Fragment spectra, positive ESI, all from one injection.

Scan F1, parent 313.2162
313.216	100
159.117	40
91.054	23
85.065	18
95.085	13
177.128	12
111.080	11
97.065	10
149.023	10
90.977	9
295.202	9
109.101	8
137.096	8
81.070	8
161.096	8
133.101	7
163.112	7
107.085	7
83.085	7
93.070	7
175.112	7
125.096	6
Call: The ion is C21H29O2+. Confidence 1.00. RT = 6.2 min.
Peak assignments: m/z 81.070 C6H9+; m/z 83.085 C6H11+; m/z 85.065 C5H9O+; m/z 91.054 C7H7+; m/z 93.070 C7H9+; m/z 95.085 C7H11+; m/z 97.065 C6H9O+; m/z 107.085 C8H11+; m/z 109.101 C8H13+; m/z 111.080 C7H11O+; m/z 125.096 C8H13O+; m/z 133.101 C10H13+; m/z 137.096 C9H13O+; m/z 159.117 C12H15+; m/z 161.096 C11H13O+; m/z 163.112 C11H15O+; m/z 175.112 C12H15O+; m/z 177.128 C12H17O+; m/z 313.216 precursor

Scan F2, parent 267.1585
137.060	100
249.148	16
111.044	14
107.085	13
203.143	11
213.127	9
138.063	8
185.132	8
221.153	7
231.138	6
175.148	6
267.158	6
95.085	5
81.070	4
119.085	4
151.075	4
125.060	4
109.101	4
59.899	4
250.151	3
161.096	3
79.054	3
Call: The ion is C15H23O4+. Confidence 1.00. RT = 5.5 min.
Peak assignments: m/z 81.070 C6H9+; m/z 95.085 C7H11+; m/z 107.085 C8H11+; m/z 111.044 C6H7O2+; m/z 137.060 C8H9O2+; m/z 175.148 C13H19+ (loss of C2H4O4); m/z 185.132 C14H17+ (loss of CH6O4); m/z 203.143 C14H19O+ (loss of CH2O2 + H2O); m/z 213.127 C15H17O+ (loss of 3 H2O); m/z 221.153 C14H21O2+ (loss of CH2O2); m/z 231.138 C15H19O2+ (loss of 2 H2O); m/z 249.148 C15H21O3+ (loss of H2O); m/z 267.158 precursor

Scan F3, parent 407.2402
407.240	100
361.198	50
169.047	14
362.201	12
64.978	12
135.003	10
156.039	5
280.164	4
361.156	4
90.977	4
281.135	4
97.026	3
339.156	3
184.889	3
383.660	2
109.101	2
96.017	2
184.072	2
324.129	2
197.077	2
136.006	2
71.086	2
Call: Unassigned. RT = 6.1 min

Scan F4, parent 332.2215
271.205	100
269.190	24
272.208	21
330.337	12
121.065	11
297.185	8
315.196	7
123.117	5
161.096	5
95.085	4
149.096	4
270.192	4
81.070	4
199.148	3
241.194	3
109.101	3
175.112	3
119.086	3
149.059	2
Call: The ion is C20H30NO3+. Confidence 0.99. RT = 6.5 min.
Peak assignments: m/z 95.085 C7H11+; m/z 121.065 C8H9O+; m/z 123.117 C9H15+; m/z 149.096 C10H13O+; m/z 161.096 C11H13O+; m/z 269.190 C19H25O+ (loss of CH5NO2); m/z 271.205 C19H27O+ (loss of CH3NO2); m/z 297.185 C20H25O2+ (loss of H2O + NH3); m/z 315.196 C20H27O3+ (loss of NH3)

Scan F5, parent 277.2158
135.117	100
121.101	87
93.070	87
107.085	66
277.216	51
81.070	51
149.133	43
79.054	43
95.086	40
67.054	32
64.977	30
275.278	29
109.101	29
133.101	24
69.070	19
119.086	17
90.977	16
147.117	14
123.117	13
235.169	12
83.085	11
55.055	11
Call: The ion is C18H29O2+. Likely class: Fatty Acyls. Confidence 1.00. RT = 6.4 min.
Peak assignments: m/z 55.055 C4H7+; m/z 67.054 C5H7+; m/z 69.070 C5H9+; m/z 79.054 C6H7+; m/z 81.070 C6H9+; m/z 83.085 C6H11+; m/z 93.070 C7H9+; m/z 95.086 C7H11+; m/z 107.085 C8H11+; m/z 109.101 C8H13+; m/z 119.086 C9H11+; m/z 121.101 C9H13+; m/z 123.117 C9H15+; m/z 133.101 C10H13+; m/z 135.117 C10H15+; m/z 147.117 C11H15+; m/z 149.133 C11H17+; m/z 235.169 C15H23O2+ (loss of C3H6); m/z 277.216 precursor

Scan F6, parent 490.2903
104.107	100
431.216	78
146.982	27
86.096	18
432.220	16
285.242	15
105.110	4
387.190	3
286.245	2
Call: LPC 14:0, C22H46NO7P, [M+Na]+ (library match). Branching and the place of the chain on the backbone are not determined. (lysophosphatidylcholine). RT = 6.2 min.
Peak assignments: m/z 86.096 C5H12N+; m/z 104.107 C5H14NO+; m/z 146.982 C2H5NaO4P+; m/z 285.242 C17H33O3+; m/z 387.190 C17H33NaO6P+; m/z 431.216 C19H37NaO7P+ (loss of C3H9N)

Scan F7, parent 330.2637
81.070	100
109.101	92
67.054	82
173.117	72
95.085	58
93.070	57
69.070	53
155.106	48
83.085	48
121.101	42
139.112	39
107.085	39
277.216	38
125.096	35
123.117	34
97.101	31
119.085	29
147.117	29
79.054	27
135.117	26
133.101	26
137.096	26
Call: The ion is C18H36NO4+. Confidence 1.00. RT = 6.0 min.
Peak assignments: m/z 67.054 C5H7+; m/z 69.070 C5H9+; m/z 79.054 C6H7+; m/z 81.070 C6H9+; m/z 83.085 C6H11+; m/z 93.070 C7H9+; m/z 95.085 C7H11+; m/z 97.101 C7H13+; m/z 107.085 C8H11+; m/z 109.101 C8H13+; m/z 119.085 C9H11+; m/z 121.101 C9H13+; m/z 123.117 C9H15+; m/z 125.096 C8H13O+; m/z 133.101 C10H13+; m/z 135.117 C10H15+; m/z 137.096 C9H13O+; m/z 139.112 C9H15O+; m/z 147.117 C11H15+; m/z 155.106 C9H15O2+; m/z 173.117 C9H17O3+; m/z 277.216 C18H29O2+ (loss of 2 H2O + NH3)

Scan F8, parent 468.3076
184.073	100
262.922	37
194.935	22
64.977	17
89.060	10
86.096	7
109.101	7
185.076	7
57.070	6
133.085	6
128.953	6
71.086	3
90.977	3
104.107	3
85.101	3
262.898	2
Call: Lipid: LPC 14:0 (C22H46NO7P, [M+H]+). RT = 6.1 min.
Peak assignments: m/z 57.070 C4H9+; m/z 86.096 C5H12N+; m/z 89.060 C4H9O2+; m/z 109.101 C8H13+; m/z 133.085 C6H13O3+; m/z 184.073 C5H15NO4P+

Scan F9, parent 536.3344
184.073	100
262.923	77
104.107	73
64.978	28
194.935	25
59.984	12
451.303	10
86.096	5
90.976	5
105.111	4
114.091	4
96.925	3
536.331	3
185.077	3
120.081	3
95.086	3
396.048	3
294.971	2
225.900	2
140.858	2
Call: Unassigned. RT = 5.9 min

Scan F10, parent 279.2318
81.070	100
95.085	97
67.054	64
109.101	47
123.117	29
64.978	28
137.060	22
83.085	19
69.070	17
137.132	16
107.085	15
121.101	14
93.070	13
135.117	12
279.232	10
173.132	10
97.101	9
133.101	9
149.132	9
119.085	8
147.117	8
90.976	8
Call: The ion is C18H31O2+. Likely class: Fatty Acyls. Confidence 1.00. RT = 6.7 min.
Peak assignments: m/z 67.054 C5H7+; m/z 69.070 C5H9+; m/z 81.070 C6H9+; m/z 83.085 C6H11+; m/z 93.070 C7H9+; m/z 95.085 C7H11+; m/z 97.101 C7H13+; m/z 107.085 C8H11+; m/z 109.101 C8H13+; m/z 119.085 C9H11+; m/z 121.101 C9H13+; m/z 123.117 C9H15+; m/z 133.101 C10H13+; m/z 135.117 C10H15+; m/z 137.060 C8H9O2+; m/z 137.132 C10H17+; m/z 147.117 C11H15+; m/z 149.132 C11H17+; m/z 279.232 precursor

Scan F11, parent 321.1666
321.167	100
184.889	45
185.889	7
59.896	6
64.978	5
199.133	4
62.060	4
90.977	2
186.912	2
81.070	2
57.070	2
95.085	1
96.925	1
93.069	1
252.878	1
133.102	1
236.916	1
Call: No annotation. RT = 6.6 min

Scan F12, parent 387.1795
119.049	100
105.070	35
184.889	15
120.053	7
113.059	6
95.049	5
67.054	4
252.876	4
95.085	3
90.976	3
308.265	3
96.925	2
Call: C22H27O6+; most likely C22H26O6 as [M+H]+. No structure assigned. Likely class: Benzene and substituted derivatives. Confidence 0.95. RT = 5.8 min.
Chance of each structure for C22H26O6 [M+H]+: 0.30 Cc1ccc(C2OC3COC(c4ccc(C)cc4)OC3C(C(O)CO)O2)cc1; 0.04 Cc1ccc(C2OCC(C(O)C(O)C3COC(c4ccc(C)cc4)O3)O2)cc1; 0.66 not listed
Peak assignments: m/z 67.054 C5H7+; m/z 95.049 C6H7O+; m/z 105.070 C8H9+; m/z 113.059 C6H9O2+; m/z 119.049 C8H7O+

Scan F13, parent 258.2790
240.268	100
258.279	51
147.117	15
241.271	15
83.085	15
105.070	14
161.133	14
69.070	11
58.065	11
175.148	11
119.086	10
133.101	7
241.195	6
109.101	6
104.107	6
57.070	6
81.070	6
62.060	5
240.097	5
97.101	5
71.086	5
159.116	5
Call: The ion is C16H36NO+. Confidence 0.98. RT = 6.0 min.
Peak assignments: m/z 57.070 C4H9+; m/z 58.065 C3H8N+; m/z 62.060 C2H8NO+; m/z 69.070 C5H9+; m/z 71.086 C5H11+; m/z 81.070 C6H9+; m/z 83.085 C6H11+; m/z 97.101 C7H13+; m/z 104.107 C5H14NO+; m/z 109.101 C8H13+; m/z 240.268 C16H34N+ (loss of H2O); m/z 258.279 precursor

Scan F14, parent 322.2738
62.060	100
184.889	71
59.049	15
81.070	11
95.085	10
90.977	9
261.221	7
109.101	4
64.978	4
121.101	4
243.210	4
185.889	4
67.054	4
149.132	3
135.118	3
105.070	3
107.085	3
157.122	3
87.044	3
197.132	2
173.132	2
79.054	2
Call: Fragments are those of a N-acylethanolamine. Mass fits NAE 18:3, C20H35NO2, as [M+H]+. Double-bond position and branching are not determined. RT = 6.0 min.
Peak assignments: m/z 59.049 C3H7O+; m/z 62.060 C2H8NO+; m/z 81.070 C6H9+; m/z 95.085 C7H11+; m/z 109.101 C8H13+; m/z 121.101 C9H13+; m/z 261.221 C18H29O+ (loss of C2H7NO)

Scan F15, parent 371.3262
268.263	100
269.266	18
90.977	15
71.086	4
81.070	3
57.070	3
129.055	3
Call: Level 3: C21H43N2O3 | [M]+ | Myristamidopropyl betaine or isomer | CCCCCCCCCCCCCC(=O)NCCC[N+](C)(C)CC(=O)O Chain isomers are possible. RT = 6.1 min.
Peak assignments: m/z 57.070 C4H9+; m/z 71.086 C5H11+; m/z 81.070 C6H9+; m/z 268.263 C17H34NO+

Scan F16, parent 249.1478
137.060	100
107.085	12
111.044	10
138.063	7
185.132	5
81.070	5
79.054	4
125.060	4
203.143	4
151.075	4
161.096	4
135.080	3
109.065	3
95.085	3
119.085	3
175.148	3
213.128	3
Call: The ion is C15H21O3+. Confidence 1.00. RT = 5.4 min.
Peak assignments: m/z 79.054 C6H7+; m/z 81.070 C6H9+; m/z 107.085 C8H11+; m/z 111.044 C6H7O2+; m/z 137.060 C8H9O2+; m/z 185.132 C14H17+ (loss of CH2O2 + H2O)

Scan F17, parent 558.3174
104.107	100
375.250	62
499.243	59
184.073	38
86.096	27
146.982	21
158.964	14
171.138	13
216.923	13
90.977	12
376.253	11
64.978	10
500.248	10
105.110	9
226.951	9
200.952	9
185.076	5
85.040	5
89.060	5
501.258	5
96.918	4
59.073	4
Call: C26H50NNaO8P+; most likely C26H50NO8P as [M+Na]+. No structure assigned. Likely class: Glycerophospholipids. Confidence 0.91. RT = 5.7 min.
Peak assignments: m/z 86.096 C5H12N+; m/z 89.060 C4H9O2+; m/z 104.107 C5H14NO+; m/z 146.982 C2H5NaO4P+; m/z 171.138 C10H19O2+; m/z 375.250 C21H36NaO4+; m/z 499.243 C23H41NaO8P+ (loss of C3H9N); m/z 501.258 C23H43NaO8P+ (loss of C3H7N)

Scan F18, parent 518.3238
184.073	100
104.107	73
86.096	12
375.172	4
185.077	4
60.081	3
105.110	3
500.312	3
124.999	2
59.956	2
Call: [M+H]+ of LPC 18:3, C26H48NO7P (rule-based lipid annotation). RT = 6.3 min.
Peak assignments: m/z 86.096 C5H12N+; m/z 104.107 C5H14NO+; m/z 184.073 C5H15NO4P+

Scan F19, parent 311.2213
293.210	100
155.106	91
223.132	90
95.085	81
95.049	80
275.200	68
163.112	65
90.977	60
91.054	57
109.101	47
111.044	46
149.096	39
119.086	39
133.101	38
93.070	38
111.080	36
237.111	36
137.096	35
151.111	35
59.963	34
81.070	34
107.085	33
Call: The ion is C18H31O4+. Confidence 1.00. RT = 5.6 min.
Peak assignments: m/z 81.070 C6H9+; m/z 91.054 C7H7+; m/z 93.070 C7H9+; m/z 95.049 C6H7O+; m/z 95.085 C7H11+; m/z 107.085 C8H11+; m/z 109.101 C8H13+; m/z 111.044 C6H7O2+; m/z 111.080 C7H11O+; m/z 119.086 C9H11+; m/z 133.101 C10H13+; m/z 137.096 C9H13O+; m/z 149.096 C10H13O+; m/z 151.111 C10H15O+; m/z 155.106 C9H15O2+; m/z 163.112 C11H15O+; m/z 223.132 C13H19O3+ (loss of C5H12O); m/z 275.200 C18H27O2+ (loss of 2 H2O); m/z 293.210 C18H29O3+ (loss of H2O)

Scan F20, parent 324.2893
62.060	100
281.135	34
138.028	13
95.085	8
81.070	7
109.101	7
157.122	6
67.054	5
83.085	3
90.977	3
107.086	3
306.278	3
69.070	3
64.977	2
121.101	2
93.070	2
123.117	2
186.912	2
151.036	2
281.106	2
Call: Lipid: NAE 18:2 (C20H37NO2, [M+H]+). The chain is known only by its carbons and double bonds. RT = 6.4 min.
Peak assignments: m/z 62.060 C2H8NO+; m/z 67.054 C5H7+; m/z 81.070 C6H9+; m/z 95.085 C7H11+; m/z 109.101 C8H13+; m/z 157.122 C9H17O2+

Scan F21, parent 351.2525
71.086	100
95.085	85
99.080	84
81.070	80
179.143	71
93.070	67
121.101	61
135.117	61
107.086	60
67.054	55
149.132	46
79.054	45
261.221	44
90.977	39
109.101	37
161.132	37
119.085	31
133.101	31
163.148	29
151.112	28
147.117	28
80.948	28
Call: The ion is C21H35O4+. Confidence 1.00. RT = 6.6 min.
Peak assignments: m/z 67.054 C5H7+; m/z 71.086 C5H11+; m/z 79.054 C6H7+; m/z 81.070 C6H9+; m/z 93.070 C7H9+; m/z 95.085 C7H11+; m/z 99.080 C6H11O+; m/z 107.086 C8H11+; m/z 109.101 C8H13+; m/z 119.085 C9H11+; m/z 121.101 C9H13+; m/z 133.101 C10H13+; m/z 135.117 C10H15+; m/z 147.117 C11H15+; m/z 149.132 C11H17+; m/z 151.112 C10H15O+; m/z 161.132 C12H17+; m/z 163.148 C12H19+; m/z 179.143 C12H19O+; m/z 261.221 C18H29O+ (loss of C3H6O3)

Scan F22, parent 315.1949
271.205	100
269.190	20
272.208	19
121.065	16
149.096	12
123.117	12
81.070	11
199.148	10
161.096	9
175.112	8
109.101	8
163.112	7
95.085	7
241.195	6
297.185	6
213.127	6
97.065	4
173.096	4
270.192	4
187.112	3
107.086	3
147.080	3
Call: The ion is C20H27O3+. Confidence 1.00. RT = 6.5 min.
Peak assignments: m/z 81.070 C6H9+; m/z 95.085 C7H11+; m/z 97.065 C6H9O+; m/z 109.101 C8H13+; m/z 121.065 C8H9O+; m/z 123.117 C9H15+; m/z 149.096 C10H13O+; m/z 161.096 C11H13O+; m/z 163.112 C11H15O+; m/z 173.096 C12H13O+; m/z 175.112 C12H15O+; m/z 199.148 C15H19+; m/z 213.127 C15H17O+; m/z 241.195 C18H25+ (loss of C2H2O3); m/z 269.190 C19H25O+ (loss of CH2O2); m/z 271.205 C19H27O+ (loss of CO2); m/z 297.185 C20H25O2+ (loss of H2O)

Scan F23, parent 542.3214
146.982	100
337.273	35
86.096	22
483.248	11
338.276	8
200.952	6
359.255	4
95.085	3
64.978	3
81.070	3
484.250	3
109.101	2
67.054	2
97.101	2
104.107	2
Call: C26H50NNaO7P+; most likely C26H50NO7P as [M+Na]+. No structure assigned. Likely class: Glycerophospholipids. Confidence 0.95. RT = 6.6 min.
Peak assignments: m/z 86.096 C5H12N+; m/z 146.982 C2H5NaO4P+; m/z 337.273 C21H37O3+; m/z 359.255 C21H36NaO3+; m/z 483.248 C23H41NaO7P+ (loss of C3H9N)

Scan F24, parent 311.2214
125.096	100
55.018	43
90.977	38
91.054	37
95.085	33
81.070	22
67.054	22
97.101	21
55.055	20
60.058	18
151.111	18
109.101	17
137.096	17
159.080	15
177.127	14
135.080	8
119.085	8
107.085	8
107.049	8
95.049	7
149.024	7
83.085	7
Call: The ion is C18H31O4+. Confidence 1.00. RT = 6.7 min.
Peak assignments: m/z 55.018 C3H3O+; m/z 55.055 C4H7+; m/z 67.054 C5H7+; m/z 81.070 C6H9+; m/z 83.085 C6H11+; m/z 91.054 C7H7+; m/z 95.049 C6H7O+; m/z 95.085 C7H11+; m/z 97.101 C7H13+; m/z 107.049 C7H7O+; m/z 107.085 C8H11+; m/z 109.101 C8H13+; m/z 119.085 C9H11+; m/z 125.096 C8H13O+; m/z 135.080 C9H11O+; m/z 137.096 C9H13O+; m/z 151.111 C10H15O+; m/z 159.080 C11H11O+; m/z 177.127 C12H17O+

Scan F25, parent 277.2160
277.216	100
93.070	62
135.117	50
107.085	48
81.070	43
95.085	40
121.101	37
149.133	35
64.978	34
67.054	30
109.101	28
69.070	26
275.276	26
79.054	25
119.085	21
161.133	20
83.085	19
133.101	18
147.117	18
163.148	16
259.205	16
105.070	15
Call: The ion is C18H29O2+. Confidence 1.00. RT = 6.0 min.
Peak assignments: m/z 67.054 C5H7+; m/z 69.070 C5H9+; m/z 79.054 C6H7+; m/z 81.070 C6H9+; m/z 83.085 C6H11+; m/z 93.070 C7H9+; m/z 95.085 C7H11+; m/z 105.070 C8H9+; m/z 107.085 C8H11+; m/z 109.101 C8H13+; m/z 119.085 C9H11+; m/z 121.101 C9H13+; m/z 133.101 C10H13+; m/z 135.117 C10H15+; m/z 147.117 C11H15+; m/z 149.133 C11H17+; m/z 161.133 C12H17+; m/z 163.148 C12H19+; m/z 259.205 C18H27O+ (loss of H2O); m/z 277.216 precursor

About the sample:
The study covers: Aspergillus, Cladosporium
MS platform: Q Exactive Plus
Preparation in this study: Fungal cultures extracted with chloroform:methanol; LC-MS/MS on a Q Exactive Plus.
Extract: chloroform:methanol
Method: Q Exactive Plus
Dataset: Molecular Networking of coculture Aspergillus spp. NCA257, NCA276 and Cladosporium sp. NCA273
